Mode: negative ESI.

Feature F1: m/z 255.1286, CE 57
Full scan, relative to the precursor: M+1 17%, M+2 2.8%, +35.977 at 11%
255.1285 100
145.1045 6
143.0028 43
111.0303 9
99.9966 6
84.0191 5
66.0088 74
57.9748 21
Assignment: Ion C11H19N4OS-, likely [M-H]- of C11H20N4OS; structure open. Confidence 0.97. Eluted at 28 s.
Fragment ions: 57.9748 = CNS- loss of C10H19N3O; 145.1045 = C8H17S- loss of C3H2N4O; 255.1285 = C11H19N4OS- (precursor)

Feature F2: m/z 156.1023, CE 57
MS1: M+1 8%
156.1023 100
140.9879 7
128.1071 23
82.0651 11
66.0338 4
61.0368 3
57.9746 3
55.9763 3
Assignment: The ion is C8H14NO2-. Confidence 0.99. Eluted at 29 s.
Fragment ions: 66.0338 = C4H4N- loss of C4H10O2; 82.0651 = C5H8N- loss of C3H6O2; 128.1071 = C7H14NO- loss of CO; 156.1023 = C8H14NO2- (precursor)

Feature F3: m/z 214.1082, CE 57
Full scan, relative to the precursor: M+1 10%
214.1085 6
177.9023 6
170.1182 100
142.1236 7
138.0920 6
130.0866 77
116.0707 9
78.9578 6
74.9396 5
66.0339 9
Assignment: Ion C10H16NO4-, likely [M-H]- of C10H17NO4; structure open. Confidence 0.96. Eluted at 29 s.
Fragment ions: 66.0339 = C4H4N- loss of C6H12O4; 116.0707 = C5H10NO2- loss of C5H6O2; 130.0866 = C6H12NO2- loss of C4H4O2; 138.0920 = C8H12NO- loss of C2H4O3; 142.1236 = C8H16NO- loss of C2O3; 170.1182 = C9H16NO2- loss of CO2; 214.1085 = C10H16NO4- (precursor)
Chance of each structure for C10H17NO4 [M-H]-: 4-methyl-2-(2-oxobutanoylamino)pentanoic acid, CCC(=O)C(=O)NC(CC(C)C)C(=O)O (0.24); Dihydrokainic acid, CC(C)C1CNC(C(=O)O)C1CC(=O)O (0.04); 4-methyl-2-(4-oxobutanoylamino)pentanoic acid, CC(C)CC(NC(=O)CCC=O)C(=O)O (0.04); CCC(=O)C(=O)NC(C(=O)O)C(C)CC (in silico) (0.03); something else (0.65)

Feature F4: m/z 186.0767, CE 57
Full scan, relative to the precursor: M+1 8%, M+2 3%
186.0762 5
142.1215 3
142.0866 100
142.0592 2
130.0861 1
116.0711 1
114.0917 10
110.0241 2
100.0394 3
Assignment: Ion C8H12NO4-, likely [M-H]- of C8H13NO4; structure open. Confidence 0.97. Eluted at 29 s.
Fragment ions: 114.0917 = C6H12NO- loss of C2O3; 142.0866 = C7H12NO2- loss of CO2; 186.0762 = C8H12NO4- (precursor)

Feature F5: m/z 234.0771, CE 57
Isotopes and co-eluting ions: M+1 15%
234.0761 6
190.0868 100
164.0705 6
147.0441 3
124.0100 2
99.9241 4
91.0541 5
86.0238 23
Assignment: Ion C12H12NO4-, likely [M-H]- of C12H13NO4; structure open. Likely class: Carboxylic acids and derivatives. Confidence 0.99. Eluted at 30 s.
Fragment ions: 86.0238 = C3H4NO2- loss of C9H8O2; 91.0541 = C7H7- loss of C5H5NO4; 164.0705 = C9H10NO2- loss of C3H2O2; 190.0868 = C11H12NO2- loss of CO2; 234.0761 = C12H12NO4- (precursor)
Chance of each structure for C12H13NO4 [M-H]-: 2-(2-oxopropanoylamino)-3-phenylpropanoic acid, CC(=O)C(=O)NC(Cc1ccccc1)C(=O)O (0.29); 2-[[(2S)-oxirane-2-carbonyl]amino]-3-phenylpropanoic acid, O=C(O)C(Cc1ccccc1)NC(=O)C1CO1 (0.05); 2-(2-carboxyethylideneamino)-3-phenylpropanoic acid, O=C(O)CC=NC(Cc1ccccc1)C(=O)O (0.04); something else (0.62)

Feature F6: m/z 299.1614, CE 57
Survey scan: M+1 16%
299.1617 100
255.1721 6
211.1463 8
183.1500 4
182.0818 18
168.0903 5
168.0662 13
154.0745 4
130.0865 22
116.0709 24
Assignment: Ion C14H23N2O5-, likely [M-H]- of C14H24N2O5; structure open. Likely class: Carboxylic acids and derivatives. Confidence 1.00. Eluted at 30 s.
Fragment ions: 116.0709 = C5H10NO2- loss of C9H13NO3; 130.0865 = C6H12NO2- loss of C8H11NO3; 168.0662 = C8H10NO3- loss of C6H13NO2; 182.0818 = C9H12NO3- loss of C5H11NO2; 183.1500 = C10H19N2O- loss of C4H4O4; 299.1617 = C14H23N2O5- (precursor)

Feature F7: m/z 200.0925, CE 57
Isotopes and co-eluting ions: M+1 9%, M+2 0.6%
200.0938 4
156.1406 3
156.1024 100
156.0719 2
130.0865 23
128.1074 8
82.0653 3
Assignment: Ion C9H14NO4-, likely [M-H]- of C9H15NO4; structure open. Confidence 0.99. Eluted at 30 s.
Fragment ions: 128.1074 = C7H14NO- loss of C2O3; 130.0865 = C6H12NO2- loss of C3H2O2; 156.1024 = C8H14NO2- loss of CO2
Chance of each structure for C9H15NO4 [M-H]-: 4-methyl-2-(2-oxopropanoylamino)pentanoic acid, CC(=O)C(=O)NC(CC(C)C)C(=O)O (0.10); something else (0.90)

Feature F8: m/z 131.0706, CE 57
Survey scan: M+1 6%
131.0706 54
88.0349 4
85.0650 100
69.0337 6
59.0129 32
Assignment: The ion is C6H11O3-. Confidence 1.00. Eluted at 30 s.
Fragment ions: 59.0129 = C2H3O2- loss of C4H8O; 69.0337 = C4H5O- loss of C2H6O2; 85.0650 = C5H9O- loss of CH2O2; 131.0706 = C6H11O3- (precursor)

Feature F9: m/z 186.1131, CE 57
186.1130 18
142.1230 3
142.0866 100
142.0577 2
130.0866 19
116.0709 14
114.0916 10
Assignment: Ion C9H16NO3-, likely [M-H]- of C9H17NO3; structure open. Confidence 0.97. Eluted at 31 s.
Fragment ions: 114.0916 = C6H12NO- loss of C3H4O2; 116.0709 = C5H10NO2- loss of C4H6O; 130.0866 = C6H12NO2- loss of C3H4O; 142.0866 = C7H12NO2- loss of C2H4O; 186.1130 = C9H16NO3- (precursor)

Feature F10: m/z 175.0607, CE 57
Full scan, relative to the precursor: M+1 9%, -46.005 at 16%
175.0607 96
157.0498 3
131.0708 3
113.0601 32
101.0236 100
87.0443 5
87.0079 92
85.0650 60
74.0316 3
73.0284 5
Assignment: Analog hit: 3-Hydroxyglutaric acid | O=C(O)CC(O)CC(=O)O | [M-H]- | delta +28.0313 | +C2H4. Formula C7H12O5, [M-H]-. The formula is firmer than the structure. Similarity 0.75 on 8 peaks. Eluted at 32 s.
Fragment ions: 73.0284 = C3H5O2- loss of C4H6O3; 85.0650 = C5H9O- loss of C2H2O4; 87.0079 = C3H3O3- loss of C4H8O2; 87.0443 = C4H7O2- loss of C3H4O3; 101.0236 = C4H5O3- loss of C3H6O2; 113.0601 = C6H9O2- loss of CH2O3; 131.0708 = C6H11O3- loss of CO2; 157.0498 = C7H9O4- loss of H2O; 175.0607 = C7H11O5- (precursor)

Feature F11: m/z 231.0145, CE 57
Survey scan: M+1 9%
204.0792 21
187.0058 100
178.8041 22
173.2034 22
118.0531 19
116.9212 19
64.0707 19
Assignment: Unassigned. Eluted at 33 s.

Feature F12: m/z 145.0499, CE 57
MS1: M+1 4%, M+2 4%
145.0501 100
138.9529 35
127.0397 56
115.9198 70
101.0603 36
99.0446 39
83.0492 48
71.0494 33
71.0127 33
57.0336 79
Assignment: The ion is C6H9O4-. Confidence 0.99. Eluted at 33 s.
Fragment ions: 57.0336 = C3H5O- loss of C3H4O3; 71.0127 = C3H3O2- loss of C3H6O2; 71.0494 = C4H7O- loss of C2H2O3; 83.0492 = C5H7O- loss of CH2O3; 99.0446 = C5H7O2- loss of CH2O2; 101.0603 = C5H9O2- loss of CO2; 127.0397 = C6H7O3- loss of H2O; 145.0501 = C6H9O4- (precursor)

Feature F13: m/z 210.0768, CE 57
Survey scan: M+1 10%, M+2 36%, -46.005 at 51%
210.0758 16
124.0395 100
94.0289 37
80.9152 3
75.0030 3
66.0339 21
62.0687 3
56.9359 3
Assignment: The ion is C10H12NO4-. Confidence 1.00. Eluted at 34 s.
Fragment ions: 66.0339 = C4H4N- loss of C6H8O4; 94.0289 = C5H4NO- loss of C5H8O3; 124.0395 = C6H6NO2- loss of C4H6O2; 210.0758 = C10H12NO4- (precursor)

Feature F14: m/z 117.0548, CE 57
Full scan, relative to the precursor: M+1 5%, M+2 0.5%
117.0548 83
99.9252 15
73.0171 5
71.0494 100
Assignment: The ion is C5H9O3-. Confidence 0.92. Eluted at 37 s.
Fragment ions: 71.0494 = C4H7O- loss of CH2O2; 117.0548 = C5H9O3- (precursor)

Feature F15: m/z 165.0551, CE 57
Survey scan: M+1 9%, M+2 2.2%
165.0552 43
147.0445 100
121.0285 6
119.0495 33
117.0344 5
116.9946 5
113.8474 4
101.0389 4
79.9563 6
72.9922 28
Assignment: Level 2: 3-phenyllactic acid | C9H10O3 | [M-H]- | O=C(O)C(O)Cc1ccccc1 The spectrum does not separate it from Tropic acid (O=C(O)C(CO)c1ccccc1). Belongs to Phenylpropanoids and polyketides > Phenylpropanoic acids. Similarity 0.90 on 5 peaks. Eluted at 37 s.
Fragment ions: 72.9922 = C2HO3- loss of C7H8; 101.0389 = C8H5- loss of CH2O2 + H2O; 117.0344 = C8H5O- loss of CH4O2; 119.0495 = C8H7O- loss of CH2O2; 147.0445 = C9H7O2- loss of H2O; 165.0552 = C9H9O3- (precursor)

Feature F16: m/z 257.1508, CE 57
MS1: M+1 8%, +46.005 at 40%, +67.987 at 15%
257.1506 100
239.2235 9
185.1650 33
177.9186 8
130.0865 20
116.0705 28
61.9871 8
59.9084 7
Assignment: The ion is C12H21N2O4-. Confidence 0.99. Eluted at 38 s.
Fragment ions: 116.0705 = C5H10NO2- loss of C7H11NO2; 130.0865 = C6H12NO2- loss of C6H9NO2; 185.1650 = C10H21N2O- loss of C2O3; 257.1506 = C12H21N2O4- (precursor)

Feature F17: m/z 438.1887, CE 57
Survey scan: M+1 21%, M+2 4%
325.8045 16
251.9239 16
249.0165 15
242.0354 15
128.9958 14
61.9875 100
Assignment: Unknown. Eluted at 38 s.

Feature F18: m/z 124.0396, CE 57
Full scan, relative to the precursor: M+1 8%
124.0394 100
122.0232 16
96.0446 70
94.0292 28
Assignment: Ion C6H6NO2-, likely [M-H]- of C6H7NO2; structure open. Confidence 0.99. Eluted at 39 s.
Fragment ions: 94.0292 = C5H4NO- loss of CH2O; 96.0446 = C5H6NO- loss of CO; 124.0394 = C6H6NO2- (precursor)
Chance of each structure for C6H7NO2 [M-H]-: 5-(hydroxymethyl)-1H-pyrrole-2-carbaldehyde, O=Cc1ccc(CO)[nH]1 (0.14); 4-(hydroxymethyl)-1H-pyrrole-2-carbaldehyde, O=Cc1cc(CO)c[nH]1 (0.03); something else (0.83)

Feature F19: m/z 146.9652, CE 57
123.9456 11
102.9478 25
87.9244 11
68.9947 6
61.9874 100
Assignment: No annotation. Eluted at 39 s.

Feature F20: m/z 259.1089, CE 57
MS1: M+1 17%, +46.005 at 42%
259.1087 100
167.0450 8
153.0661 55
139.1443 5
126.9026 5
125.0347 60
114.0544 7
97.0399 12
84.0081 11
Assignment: [M-H]- of C14H16N2O3: cyclo(tyrosyl-prolyl), O=C1NC(Cc2ccc(O)cc2)C(=O)N2CCCC12, or an isomer much like it. Likely class: Carboxylic acids and derivatives. Confidence 0.90. Eluted at 40 s.
Fragment ions: 84.0081 = C3H2NO2- loss of C11H13NO; 97.0399 = C4H5N2O- loss of C10H10O2; 114.0544 = C5H8NO2- loss of C9H7NO; 125.0347 = C5H5N2O2- loss of C9H10O; 153.0661 = C7H9N2O2- loss of C7H6O; 167.0450 = C7H7N2O3- loss of C7H8; 259.1087 = C14H15N2O3- (precursor)
Chance of each structure for C14H16N2O3 [M-H]-: cyclo(tyrosyl-prolyl), O=C1NC(Cc2ccc(O)cc2)C(=O)N2CCCC12 (0.90); something else (0.10)

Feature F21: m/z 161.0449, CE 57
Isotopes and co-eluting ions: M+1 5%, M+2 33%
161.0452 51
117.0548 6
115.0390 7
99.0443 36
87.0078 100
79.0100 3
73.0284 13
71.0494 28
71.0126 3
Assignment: The ion is C6H9O5-. Confidence 1.00. Eluted at 40 s.
Fragment ions: 71.0494 = C4H7O- loss of C2H2O4; 73.0284 = C3H5O2- loss of C3H4O3; 87.0078 = C3H3O3- loss of C3H6O2; 99.0443 = C5H7O2- loss of CH2O3; 115.0390 = C5H7O3- loss of CH2O2; 117.0548 = C5H9O3- loss of CO2; 161.0452 = C6H9O5- (precursor)

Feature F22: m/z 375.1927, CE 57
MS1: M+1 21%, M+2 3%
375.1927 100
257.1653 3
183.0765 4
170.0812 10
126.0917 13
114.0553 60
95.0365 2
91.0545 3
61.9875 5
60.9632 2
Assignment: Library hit: Enalapril; C20H28N2O5; [M-H]-; CCOC(=O)C(CCc1ccccc1)NC(C)C(=O)N1CCCC1C(=O)O. Stereochemistry is not determined. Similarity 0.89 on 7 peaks. Eluted at 41 s.
Fragment ions: 91.0545 = C7H7- (piece *Cc1ccccc1); 114.0553 = C5H8NO2- (piece *N1CCCC1C(=O)O); 126.0917 = C7H12NO-; 170.0812 = C8H12NO3- (piece *C(C)C(=O)N1CCCC1C(=O)O); 183.0765 = C8H11N2O3- (piece *NC(C)C(=O)N1CCCC1C(=O)O); 257.1653 = C16H21N2O- loss of C4H6O4; 375.1927 = C20H27N2O5- (precursor)

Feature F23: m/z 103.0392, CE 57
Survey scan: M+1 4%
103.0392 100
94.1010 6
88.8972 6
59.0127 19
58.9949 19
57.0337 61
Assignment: The ion is C4H7O3-. Confidence 0.99. Eluted at 41 s.
Fragment ions: 57.0337 = C3H5O- loss of CH2O2; 59.0127 = C2H3O2- loss of C2H4O; 103.0392 = C4H7O3- (precursor)

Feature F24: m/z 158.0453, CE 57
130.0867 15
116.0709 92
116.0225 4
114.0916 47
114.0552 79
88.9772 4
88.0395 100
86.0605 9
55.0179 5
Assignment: Ion C6H8NO4-, likely [M-H]- of C6H9NO4; structure open. Confidence 0.91. Eluted at 42 s.
Fragment ions: 55.0179 = C3H3O- loss of C3H5NO3; 86.0605 = C4H8NO- loss of C2O3; 88.0395 = C3H6NO2- loss of C3H2O2; 114.0552 = C5H8NO2- loss of CO2
Chance of each structure for C6H9NO4 [M-H]-: 2-(2-oxopropanoylamino)propanoic acid, CC(=O)C(=O)NC(C)C(=O)O (0.33); something else (0.67)

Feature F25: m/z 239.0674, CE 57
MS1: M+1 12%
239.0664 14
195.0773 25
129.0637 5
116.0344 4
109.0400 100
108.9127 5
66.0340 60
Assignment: Ion C10H11N2O5-, likely [M-H]- of C10H12N2O5; structure open. Confidence 0.98. Eluted at 43 s.
Fragment ions: 66.0340 = C4H4N- loss of C6H7NO5; 109.0400 = C5H5N2O- loss of C5H6O4; 116.0344 = C4H6NO3- loss of C6H5NO2; 195.0773 = C9H11N2O3- loss of CO2; 239.0664 = C10H11N2O5- (precursor)
Chance of each structure for C10H12N2O5 [M-H]-: 2-(1H-pyrrole-2-carbonylamino)pentanedioic acid, O=C(O)CCC(NC(=O)c1ccc[nH]1)C(=O)O (0.18); something else (0.82)

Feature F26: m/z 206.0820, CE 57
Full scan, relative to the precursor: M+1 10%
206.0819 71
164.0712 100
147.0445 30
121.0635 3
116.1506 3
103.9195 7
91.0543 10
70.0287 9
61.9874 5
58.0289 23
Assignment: Neutral formula C11H13NO3 ([M-H]-); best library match N-acetylphenylalanine, SMILES CC(=O)NC(Cc1ccccc1)C(=O)O. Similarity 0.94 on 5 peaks. Eluted at 43 s.
Fragment ions: 58.0289 = C2H4NO- loss of C9H8O2; 70.0287 = C3H4NO- loss of C8H8O2; 91.0543 = C7H7- (piece *Cc1ccccc1); 147.0445 = C9H7O2- (piece *C(Cc1ccccc1)C(=O)O); 164.0712 = C9H10NO2- loss of C2H2O; 206.0819 = C11H12NO3- (precursor)

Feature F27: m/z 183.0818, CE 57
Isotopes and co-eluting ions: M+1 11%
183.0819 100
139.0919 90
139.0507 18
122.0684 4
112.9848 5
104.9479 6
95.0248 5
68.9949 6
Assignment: Unknown. Eluted at 43 s.

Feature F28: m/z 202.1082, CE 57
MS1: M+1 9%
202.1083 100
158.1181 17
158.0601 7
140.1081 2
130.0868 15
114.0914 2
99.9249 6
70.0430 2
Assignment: Ion C9H16NO4-, likely [M-H]- of C9H17NO4; structure open. Likely class: Carboxylic acids and derivatives. Confidence 0.99. Eluted at 44 s.
Fragment ions: 114.0914 = C6H12NO- loss of C3H4O3; 130.0868 = C6H12NO2- loss of C3H4O2; 140.1081 = C8H14NO- loss of CH2O3; 158.1181 = C8H16NO2- loss of CO2; 202.1083 = C9H16NO4- (precursor)

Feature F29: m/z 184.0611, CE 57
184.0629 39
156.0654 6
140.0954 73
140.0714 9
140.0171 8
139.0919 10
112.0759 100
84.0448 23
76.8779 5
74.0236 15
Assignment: The ion is C8H10NO4-. Confidence 0.97. Eluted at 45 s.
Fragment ions: 74.0236 = C2H4NO2- loss of C6H6O2; 84.0448 = C4H6NO- loss of C4H4O3; 112.0759 = C6H10NO- loss of C2O3; 140.0714 = C7H10NO2- loss of CO2; 156.0654 = C7H10NO3- loss of CO

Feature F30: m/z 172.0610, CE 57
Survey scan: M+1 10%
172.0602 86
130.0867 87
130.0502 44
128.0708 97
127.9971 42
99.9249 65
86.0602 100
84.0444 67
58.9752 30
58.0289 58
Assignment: Ion C7H10NO4-, likely [M-H]- of C7H11NO4; structure open. Confidence 0.97. Eluted at 45 s.
Fragment ions: 58.0289 = C2H4NO- loss of C5H6O3; 84.0444 = C4H6NO- loss of C3H4O3; 86.0602 = C4H8NO- loss of C3H2O3; 127.9971 = C4H2NO4- loss of C3H8; 128.0708 = C6H10NO2- loss of CO2; 130.0502 = C5H8NO3- loss of C2H2O; 172.0602 = C7H10NO4- (precursor)
Chance of each structure for C7H11NO4 [M-H]-: 2-acetamido-5-oxopentanoic acid, CC(=O)NC(CCC=O)C(=O)O (0.19); CC(=O)C(=O)NCCCC(=O)O (in silico) (0.05); something else (0.76)

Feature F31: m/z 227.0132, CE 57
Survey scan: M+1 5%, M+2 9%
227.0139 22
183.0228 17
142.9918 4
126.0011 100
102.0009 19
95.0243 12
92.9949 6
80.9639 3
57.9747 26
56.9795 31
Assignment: Ion C8H7N2O4S-, likely [M-H]- of C8H8N2O4S; structure open. Confidence 0.96. Eluted at 45 s.
Fragment ions: 56.9795 = C2HS- loss of C6H6N2O4; 57.9747 = CNS- loss of C7H7NO4; 95.0243 = C4H3N2O- loss of C4H4O3S; 102.0009 = C3H4NOS- loss of C5H3NO3; 126.0011 = C5H4NOS- loss of C3H3NO3; 183.0228 = C7H7N2O2S- loss of CO2; 227.0139 = C8H7N2O4S- (precursor)

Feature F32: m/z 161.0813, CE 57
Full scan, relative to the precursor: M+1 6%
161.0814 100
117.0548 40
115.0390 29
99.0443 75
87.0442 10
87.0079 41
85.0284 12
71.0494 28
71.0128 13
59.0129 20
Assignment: The ion is C7H13O4-. Confidence 1.00. Eluted at 47 s.
Fragment ions: 59.0129 = C2H3O2- loss of C5H10O2; 71.0128 = C3H3O2- loss of C4H10O2; 71.0494 = C4H7O- loss of C3H6O3; 85.0284 = C4H5O2- loss of C3H8O2; 87.0079 = C3H3O3- loss of C4H10O; 87.0442 = C4H7O2- loss of C3H6O2; 99.0443 = C5H7O2- loss of C2H6O2; 115.0390 = C5H7O3- loss of C2H6O; 117.0548 = C5H9O3- loss of C2H4O; 161.0814 = C7H13O4- (precursor)

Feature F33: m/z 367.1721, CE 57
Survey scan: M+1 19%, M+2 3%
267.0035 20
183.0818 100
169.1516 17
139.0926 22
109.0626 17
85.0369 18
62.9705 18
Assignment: Not annotated. Eluted at 47 s.

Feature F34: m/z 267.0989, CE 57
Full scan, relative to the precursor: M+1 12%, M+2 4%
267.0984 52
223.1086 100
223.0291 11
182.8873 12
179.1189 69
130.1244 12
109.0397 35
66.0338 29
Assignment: The ion is C12H15N2O5-. Confidence 0.93. Eluted at 47 s.
Fragment ions: 66.0338 = C4H4N-; 109.0397 = C5H5N2O- loss of C7H10O4; 179.1189 = C10H15N2O- loss of C2O4; 223.1086 = C11H15N2O3- loss of CO2; 267.0984 = C12H15N2O5- (precursor)

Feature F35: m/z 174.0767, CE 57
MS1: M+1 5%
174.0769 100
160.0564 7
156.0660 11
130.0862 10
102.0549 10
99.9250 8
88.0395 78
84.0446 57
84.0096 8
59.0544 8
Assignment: The ion is C7H12NO4-. Likely class: Carboxylic acids and derivatives. Confidence 1.00. Eluted at 48 s.
Fragment ions: 84.0096 = C3H2NO2- loss of C4H10O2; 84.0446 = C4H6NO- loss of C3H6O3; 88.0395 = C3H6NO2- loss of C4H6O2; 102.0549 = C4H8NO2- loss of C3H4O2; 130.0862 = C6H12NO2- loss of CO2; 156.0660 = C7H10NO3- loss of H2O; 174.0769 = C7H12NO4- (precursor)

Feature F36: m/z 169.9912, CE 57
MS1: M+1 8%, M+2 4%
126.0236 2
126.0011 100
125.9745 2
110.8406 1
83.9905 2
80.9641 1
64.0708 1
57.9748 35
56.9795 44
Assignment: Ion C6H4NO3S-, likely [M-H]- of C6H5NO3S; structure open. Confidence 0.99. Eluted at 48 s.
Fragment ions: 56.9795 = C2HS- loss of C4H3NO3; 57.9748 = CNS- loss of C5H4O3; 126.0011 = C5H4NOS- loss of CO2
Chance of each structure for C6H5NO3S [M-H]-: 2-acetyl-1,3-thiazole-4-carboxylic acid, CC(=O)c1nc(C(=O)O)cs1 (0.23); 5-acetyl-1,3-thiazole-2-carboxylic acid, CC(=O)c1cnc(C(=O)O)s1 (0.04); 2-acetyl-1,3-thiazole-5-carboxylic acid, CC(=O)c1ncc(C(=O)O)s1 (0.03); something else (0.70)

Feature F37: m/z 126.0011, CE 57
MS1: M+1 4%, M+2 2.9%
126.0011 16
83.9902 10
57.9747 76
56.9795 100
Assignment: Ion C5H4NOS-, likely [M-H]- of C5H5NOS; structure open. Confidence 0.99. Eluted at 49 s.
Fragment ions: 56.9795 = C2HS- loss of C3H3NO; 57.9747 = CNS- loss of C4H4O; 83.9902 = C3H2NS- loss of C2H2O; 126.0011 = C5H4NOS- (precursor)
Chance of each structure for C5H5NOS [M-H]-: 2-sulfanyl-1H-pyridin-4-one, O=c1cc[nH]c(S)c1 (0.11); 2-Acetylthiazole, CC(=O)c1nccs1 (0.04); something else (0.85)

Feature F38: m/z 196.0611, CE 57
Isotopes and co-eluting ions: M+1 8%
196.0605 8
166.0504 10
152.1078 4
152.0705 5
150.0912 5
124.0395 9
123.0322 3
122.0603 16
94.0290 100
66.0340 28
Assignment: Ion C9H10NO4-, likely [M-H]- of C9H11NO4; structure open. Confidence 0.96. Eluted at 49 s.
Fragment ions: 66.0340 = C4H4N- loss of C5H6O4; 94.0290 = C5H4NO- loss of C4H6O3; 122.0603 = C7H8NO- loss of C2H2O3; 124.0395 = C6H6NO2- loss of C3H4O2; 152.0705 = C8H10NO2- loss of CO2; 166.0504 = C8H8NO3- loss of CH2O; 196.0605 = C9H10NO4- (precursor)
Chance of each structure for C9H11NO4 [M-H]-: alapyridaine, CC(C(=O)[O-])[n+]1cc(O)ccc1CO (0.06); 2-[2-formyl-5-(hydroxymethyl)pyrrol-1-yl]propanoic acid, CC(C(=O)O)n1c(C=O)ccc1CO (in silico) (0.03); CCn1cc(C(=O)O)c(=O)cc1CO (in silico) (0.03); something else (0.88)

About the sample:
MS platform: Thermo Q Exactive HF hybrid Orbitrap
Preparation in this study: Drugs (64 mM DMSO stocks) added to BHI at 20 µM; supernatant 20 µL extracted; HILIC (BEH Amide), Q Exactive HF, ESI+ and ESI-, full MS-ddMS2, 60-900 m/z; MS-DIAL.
Medium: Brain Heart Infusion
Run type: medium control
Dose: 20 µM
Treatment: Enalaprilmaleate
Material: bacterial growth medium
Data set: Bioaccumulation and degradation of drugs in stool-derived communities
